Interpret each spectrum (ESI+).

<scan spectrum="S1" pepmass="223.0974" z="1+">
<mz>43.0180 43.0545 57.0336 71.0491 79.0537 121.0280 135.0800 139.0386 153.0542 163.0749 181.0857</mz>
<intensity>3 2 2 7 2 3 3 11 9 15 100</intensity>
<ion>"" "" "" "C4H7O+" "" "" "" "C7H7O3+ (C5H8O lost)" "C8H9O3+ (C4H6O lost)" "C10H11O2+ (C2H4O2 lost)" "C10H13O3+ (C2H2O lost)"</ion>
</scan>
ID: Composition C12H15O4+; not identified further. Class: Fatty Acyls. Confidence 1.00.

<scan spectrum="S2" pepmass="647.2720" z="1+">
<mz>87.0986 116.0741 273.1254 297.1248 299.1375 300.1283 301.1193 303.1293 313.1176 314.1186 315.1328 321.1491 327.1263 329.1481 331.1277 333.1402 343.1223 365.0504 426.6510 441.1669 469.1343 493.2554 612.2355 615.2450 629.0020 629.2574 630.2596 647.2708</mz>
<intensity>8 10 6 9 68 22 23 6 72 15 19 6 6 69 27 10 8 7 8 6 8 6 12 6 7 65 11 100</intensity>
<ion>"" "" "C9H19F2N2O5+" "" "" "" "" "" "C17H17N2O4+" "" "C17H19N2O4+" "" "" "C18H21N2O4+" "C17H19N2O5+" "" "" "C17H9N4O6+" "" "" "C22H22F3NO7+•" "" "" "" "" "C32H36F3N4O6+ (H2O lost)" "" "C32H38F3N4O7+ precursor"</ion>
</scan>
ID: Formula only (level 4): C32H37F3N4O7, [M+H]+.

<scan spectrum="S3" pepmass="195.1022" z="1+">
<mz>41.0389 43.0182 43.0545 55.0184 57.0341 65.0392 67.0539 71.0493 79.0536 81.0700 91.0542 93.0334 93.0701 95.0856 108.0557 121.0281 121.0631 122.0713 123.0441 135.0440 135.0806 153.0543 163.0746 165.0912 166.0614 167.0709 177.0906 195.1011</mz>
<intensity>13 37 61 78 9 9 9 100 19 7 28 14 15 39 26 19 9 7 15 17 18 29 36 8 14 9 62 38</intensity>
<ion>"C3H5+" "C2H3O+" "C3H7+" "C3H3O+" "C3H5O+" "C5H5+" "C5H7+" "C4H7O+" "C6H7+" "C6H9+" "C7H7+" "C6H5O+" "C7H9+" "C7H11+" "" "C7H5O2+ (C4H10O lost)" "" "" "C7H7O2+ (C4H8O lost)" "C8H7O2+ (C3H8O lost)" "C9H11O+ (C2H4O2 lost)" "C8H9O3+ (C3H6 lost)" "C10H11O2+ (CH4O lost)" "C10H13O2+ (CH2O lost)" "C9H10O3+•" "C9H11O3+ (C2H4 lost)" "C11H13O2+ (H2O lost)" "C11H15O3+ precursor"</ion>
</scan>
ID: Composition C11H15O3+; not identified further. Confidence 1.00.

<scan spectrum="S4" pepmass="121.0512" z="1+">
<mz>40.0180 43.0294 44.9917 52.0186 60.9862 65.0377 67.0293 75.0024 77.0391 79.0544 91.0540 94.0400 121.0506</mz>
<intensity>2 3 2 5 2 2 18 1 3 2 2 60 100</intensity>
<ion>"C2H2N+ (C3H3N3 lost)" "" "" "C3H2N+ (C2H3N3 lost)" "" "" "C3H3N2+ (C2H2N2 lost)" "" "" "" "" "C4H4N3+ (HCN lost)" "C5H5N4+ precursor"</ion>
</scan>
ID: [M+H]+, C5H4N4, c1ncc2nc[nH]c2n1, Purine [level 2]. Belongs to Imidazopyrimidines. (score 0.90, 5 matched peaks).

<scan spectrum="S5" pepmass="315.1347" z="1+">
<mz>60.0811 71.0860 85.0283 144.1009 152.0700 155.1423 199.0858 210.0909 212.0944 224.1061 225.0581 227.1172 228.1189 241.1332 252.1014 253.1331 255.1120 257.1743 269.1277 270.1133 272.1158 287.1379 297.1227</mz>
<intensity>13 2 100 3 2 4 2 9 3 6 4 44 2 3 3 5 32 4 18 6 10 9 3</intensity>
<ion>"C3H10N+" "" "C4H5O2+" "" "" "" "" "C14H12NO+" "" "C15H14NO+ (C2H5NO3 lost)" "" "C14H15N2O+ (C3H4O3 lost)" "" "" "" "C16H17N2O+ (CH2O3 lost)" "C15H15N2O2+ (C2H4O2 lost)" "" "C16H17N2O2+ (CH2O2 lost)" "" "" "C16H19N2O3+ (CO lost)" ""</ion>
</scan>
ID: C17H19N2O4+; most likely C17H18N2O4 as [M+H]+. No structure assigned. Confidence 0.90.
Ranked candidates for C17H18N2O4 [M+H]+: C=CC1=C(C)C(=O)NC1=Cc1[nH]c(C=O)c(CCC(=O)O)c1C: 18% | C=CC1=C(C)C(=Cc2[nH]c(C=O)c(CCC(=O)O)c2C)NC1=O: 9% | other: 73%

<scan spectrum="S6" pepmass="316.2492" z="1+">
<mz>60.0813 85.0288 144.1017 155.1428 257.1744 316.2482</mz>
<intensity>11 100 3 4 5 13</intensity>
<ion>"C3H10N+" "C4H5O2+" "C7H14NO2+" "C10H19O+" "C14H25O4+ (C3H9N lost)" "C17H34NO4+ precursor"</ion>
</scan>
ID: [M+H]+ of CAR 10:0, C17H33NO4; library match, given at the level the spectrum supports. Class: acylcarnitine.

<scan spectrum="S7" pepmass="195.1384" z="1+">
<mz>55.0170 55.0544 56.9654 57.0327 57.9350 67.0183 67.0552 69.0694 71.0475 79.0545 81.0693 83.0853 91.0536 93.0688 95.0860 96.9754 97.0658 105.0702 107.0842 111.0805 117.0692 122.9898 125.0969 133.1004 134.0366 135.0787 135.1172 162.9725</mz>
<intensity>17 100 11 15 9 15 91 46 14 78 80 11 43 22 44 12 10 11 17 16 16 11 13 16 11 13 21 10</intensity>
<ion>"C3H3O+" "C4H7+" "" "C3H5O+" "" "C4H3O+" "" "C5H9+" "" "C6H7+" "C6H9+" "C6H11+" "C7H7+" "C7H9+" "C7H11+" "" "" "C8H9+ (C4H10O2 lost)" "" "C7H11O+ (C5H8O lost)" "C9H9+ (C3H10O2 lost)" "" "C8H13O+ (C4H6O lost)" "C10H13+ (C2H6O2 lost)" "" "" "C10H15+ (C2H4O2 lost)" ""</ion>
</scan>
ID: Composition C12H19O2+; not identified further. Confidence 1.00.

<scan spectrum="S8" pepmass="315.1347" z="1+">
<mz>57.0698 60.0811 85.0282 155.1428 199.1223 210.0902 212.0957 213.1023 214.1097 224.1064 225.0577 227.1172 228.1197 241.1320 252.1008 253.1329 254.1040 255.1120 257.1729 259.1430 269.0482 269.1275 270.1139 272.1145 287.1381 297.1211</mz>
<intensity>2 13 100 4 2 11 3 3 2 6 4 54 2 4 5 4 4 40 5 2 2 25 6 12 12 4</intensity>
<ion>"" "C3H10N+" "C4H5O2+" "" "" "C14H12NO+" "" "" "" "C15H14NO+ (C2H5NO3 lost)" "" "C14H15N2O+ (C3H4O3 lost)" "" "" "C16H14NO2+ (CH5NO2 lost)" "C16H17N2O+ (CH2O3 lost)" "" "C15H15N2O2+ (C2H4O2 lost)" "" "" "" "C16H17N2O2+ (CH2O2 lost)" "" "C15H16N2O3+•" "C16H19N2O3+ (CO lost)" ""</ion>
</scan>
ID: C17H19N2O4+; most likely C17H18N2O4 as [M+H]+. No structure assigned. Confidence 0.91.
Ranked candidates for C17H18N2O4 [M+H]+: C=CC1=C(C)C(=O)NC1=Cc1[nH]c(C=O)c(CCC(=O)O)c1C: 18% | C=CC1=C(C)C(=Cc2[nH]c(C=O)c(CCC(=O)O)c2C)NC1=O: 9% | other: 73%

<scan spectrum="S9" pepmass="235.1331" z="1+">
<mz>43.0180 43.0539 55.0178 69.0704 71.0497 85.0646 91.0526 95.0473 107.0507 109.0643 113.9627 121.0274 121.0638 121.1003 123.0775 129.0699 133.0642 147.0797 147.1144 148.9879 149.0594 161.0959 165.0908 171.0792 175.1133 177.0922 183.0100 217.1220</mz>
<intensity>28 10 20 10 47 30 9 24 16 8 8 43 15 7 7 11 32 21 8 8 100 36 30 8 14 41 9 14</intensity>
<ion>"C2H3O+" "C3H7+" "C3H3O+" "C5H9+" "C4H7O+" "C5H9O+" "" "" "" "C7H9O+" "" "C7H5O2+" "C8H9O+" "C9H13+" "" "C10H9+" "C9H9O+" "C10H11O+ (C4H8O2 lost)" "" "" "C9H9O2+ (C5H10O lost)" "C11H13O+ (C3H6O2 lost)" "C10H13O2+ (C4H6O lost)" "" "" "" "" "C14H17O2+ (H2O lost)"</ion>
</scan>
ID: C14H19O3+; most likely C14H18O3 as [M+H]+. No structure assigned. Class: Organooxygen compounds. Confidence 0.91.
Ranked candidates for C14H18O3 [M+H]+: 1-(4-ethoxyphenyl)hexane-1,5-dione, CCOc1ccc(C(=O)CCCC(C)=O)cc1: 47% | other: 53%

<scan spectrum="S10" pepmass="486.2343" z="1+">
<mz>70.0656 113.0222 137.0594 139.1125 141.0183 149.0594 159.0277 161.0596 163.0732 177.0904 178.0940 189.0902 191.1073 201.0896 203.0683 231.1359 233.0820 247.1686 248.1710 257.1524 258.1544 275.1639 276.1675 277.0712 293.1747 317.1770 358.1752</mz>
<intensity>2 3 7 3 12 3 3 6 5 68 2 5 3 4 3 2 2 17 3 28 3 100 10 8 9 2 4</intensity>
<ion>"" "" "C8H9O2+" "" "C6H5O4+" "" "" "C10H9O2+" "" "C11H13O2+" "" "C12H13O2+" "" "" "" "" "" "C16H23O2+" "" "C17H21O2+" "" "C17H23O3+" "" "" "C17H25O4+" "" ""</ion>
</scan>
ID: C23H36NO10+; most likely C23H32O10 as [M+NH4]+. No structure assigned. Confidence 0.97.

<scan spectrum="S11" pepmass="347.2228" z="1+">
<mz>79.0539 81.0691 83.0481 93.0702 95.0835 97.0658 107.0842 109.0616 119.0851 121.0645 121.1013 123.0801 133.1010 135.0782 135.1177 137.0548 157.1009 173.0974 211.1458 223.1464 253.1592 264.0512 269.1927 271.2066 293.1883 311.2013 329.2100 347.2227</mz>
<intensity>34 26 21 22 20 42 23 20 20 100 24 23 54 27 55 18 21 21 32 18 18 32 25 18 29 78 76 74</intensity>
<ion>"C6H7+" "C6H9+" "C5H7O+" "C7H9+" "" "" "" "" "C9H11+" "C8H9O+" "C9H13+" "C8H11O+" "C10H13+" "" "" "" "C12H13+" "" "" "" "C18H21O+ (C3H10O3 lost)" "" "" "" "" "C21H27O2+ (2 H2O lost)" "C21H29O3+ (H2O lost)" "C21H31O4+ precursor"</ion>
</scan>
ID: Composition C21H31O4+; not identified further. Class: Steroids and steroid derivatives. Confidence 1.00.
Ranked candidates for C21H30O4 [M+H]+: Corticosterone, CC12CCC(=O)C=C1CCC1C2C(O)CC2(C)C(C(=O)CO)CCC12: 28% | 21-Deoxycortisol, CC(=O)C1(O)CCC2C3CCC4=CC(=O)CCC4(C)C3C(O)CC21C: 10% | 11alpha,15alpha-Dihydroxypregn-4-ene-3,20-dione, CC(=O)C1CC(O)C2C3CCC4=CC(=O)CCC4(C)C3C(O)CC12C: 5% | 2beta,21-Dihydroxypregn-4-ene-3,20-dione, CC12CC(O)C(=O)C=C1CCC1C2CCC2(C)C(C(=O)CO)CCC12: 5% | other: 52%

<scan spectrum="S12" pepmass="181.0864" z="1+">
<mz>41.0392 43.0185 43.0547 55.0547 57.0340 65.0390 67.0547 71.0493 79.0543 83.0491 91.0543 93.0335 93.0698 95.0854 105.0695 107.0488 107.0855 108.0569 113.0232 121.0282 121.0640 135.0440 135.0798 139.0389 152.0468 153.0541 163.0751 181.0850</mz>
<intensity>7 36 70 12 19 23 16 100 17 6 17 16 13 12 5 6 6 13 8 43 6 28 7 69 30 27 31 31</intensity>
<ion>"C3H5+" "C2H3O+" "C3H7+" "C4H7+" "C3H5O+" "C5H5+" "C5H7+" "C4H7O+" "C6H7+" "C5H7O+ (C5H6O2 lost)" "C7H7+ (C3H6O3 lost)" "C6H5O+ (C4H8O2 lost)" "C7H9+ (C3H4O3 lost)" "C7H11+ (C3H2O3 lost)" "C8H9+ (C2H4O3 lost)" "C7H7O+ (C3H6O2 lost)" "C8H11+ (C2H2O3 lost)" "C7H8O+•" "C5H5O3+ (C5H8 lost)" "C7H5O2+ (C3H8O lost)" "C8H9O+ (C2H4O2 lost)" "C8H7O2+ (C2H6O lost)" "C9H11O+ (CH2O2 lost)" "C7H7O3+ (C3H6 lost)" "C8H8O3+•" "C8H9O3+ (C2H4 lost)" "C10H11O2+ (H2O lost)" "C10H13O3+ precursor"</ion>
</scan>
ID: Composition C10H13O3+; not identified further. Possibly formed in the source. Confidence 1.00.

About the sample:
Organism or sample type: Homo sapiens
Mass spectrometer: 6545 Q-TOF LC/MS
Dose: 50 uL injection
Title: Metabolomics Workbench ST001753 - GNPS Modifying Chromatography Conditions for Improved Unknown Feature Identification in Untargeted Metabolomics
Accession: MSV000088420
